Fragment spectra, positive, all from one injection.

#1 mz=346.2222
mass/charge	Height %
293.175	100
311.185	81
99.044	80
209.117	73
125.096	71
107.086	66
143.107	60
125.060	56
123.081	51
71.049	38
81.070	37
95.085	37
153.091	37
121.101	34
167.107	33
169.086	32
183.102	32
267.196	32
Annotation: C17H32NO6+; most likely C17H28O6 as [M+NH4]+. No structure assigned. Estimated probability 0.95. It comes off at 186 s.
Assigned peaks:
311.185 C17H27O5+ (H2O + NH3 lost)
293.175 C17H25O4+ (2 H2O + NH3 lost)
267.196 C16H27O3+ (CH5NO3 lost)
183.102 C10H15O3+
169.086 C9H13O3+
167.107 C10H15O2+
153.091 C9H13O2+
143.107 C8H15O2+
125.096 C8H13O+
125.060 C7H9O2+
123.081 C8H11O+
121.101 C9H13+
107.086 C8H11+
99.044 C5H7O2+
95.085 C7H11+
81.070 C6H9+
71.049 C4H7O+

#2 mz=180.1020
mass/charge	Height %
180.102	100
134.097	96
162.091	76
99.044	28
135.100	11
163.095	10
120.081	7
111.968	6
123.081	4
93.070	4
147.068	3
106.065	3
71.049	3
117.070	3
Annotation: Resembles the [M+H]+ spectrum of .alpha.-Methyl cinnamic acid (CC(=Cc1ccccc1)C(=O)O, m/z 163.0754); the precursor differs by +H3N. Ion formula C10H14NO2+. Treat the relationship as a lead only. It comes off at 199 s.
Assigned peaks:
180.102 C10H14NO2+ precursor
162.091 C10H12NO+ (H2O lost)
134.097 C9H12N+ (CH2O2 lost)
120.081 C8H10N+ (C2H4O2 lost)
117.070 C9H9+ (CH5NO2 lost)

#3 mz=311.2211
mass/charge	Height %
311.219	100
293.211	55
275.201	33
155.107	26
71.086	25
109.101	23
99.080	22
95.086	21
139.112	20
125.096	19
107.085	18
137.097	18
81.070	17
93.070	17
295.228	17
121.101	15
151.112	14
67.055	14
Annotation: Not annotated. It comes off at 246 s.

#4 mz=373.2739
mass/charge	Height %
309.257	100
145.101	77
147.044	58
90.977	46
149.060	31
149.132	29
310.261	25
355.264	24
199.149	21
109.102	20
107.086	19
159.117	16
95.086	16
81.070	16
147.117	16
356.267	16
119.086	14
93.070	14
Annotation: Ion formula C24H37O3+; adduct and structure open. Likely class: Steroids and steroid derivatives. Estimated probability 1.00. It comes off at 282 s.
Assigned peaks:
355.264 C24H35O2+ (H2O lost)
309.257 C23H33+ (CH2O2 + H2O lost)
199.149 C15H19+
159.117 C12H15+
149.132 C11H17+
149.060 C9H9O2+
147.117 C11H15+
147.044 C9H7O2+
145.101 C11H13+
119.086 C9H11+
109.102 C8H13+
107.086 C8H11+
95.086 C7H11+
93.070 C7H9+
81.070 C6H9+

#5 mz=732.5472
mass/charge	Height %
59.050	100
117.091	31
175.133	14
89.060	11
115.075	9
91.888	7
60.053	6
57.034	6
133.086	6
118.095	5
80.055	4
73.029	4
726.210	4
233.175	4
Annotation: [M+NH4]+ of C36H74O13: PPG (12), CC(O)COC(C)COC(C)COC(C)COC(C)COC(C)COC(C)COC(C)COC(C)COC(C)COC(C)COC(C)CO. Estimated probability 0.92. It comes off at 299 s.
Assigned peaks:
175.133 C9H19O3+
133.086 C6H13O3+
117.091 C6H13O2+
115.075 C6H11O2+
89.060 C4H9O2+ (piece *COC(C)CO)
59.050 C3H7O+
57.034 C3H5O+
Possible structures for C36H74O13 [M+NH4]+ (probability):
PPG (12), CC(O)COC(C)COC(C)COC(C)COC(C)COC(C)COC(C)COC(C)COC(C)COC(C)COC(C)COC(C)CO (0.92)
not listed (0.08)

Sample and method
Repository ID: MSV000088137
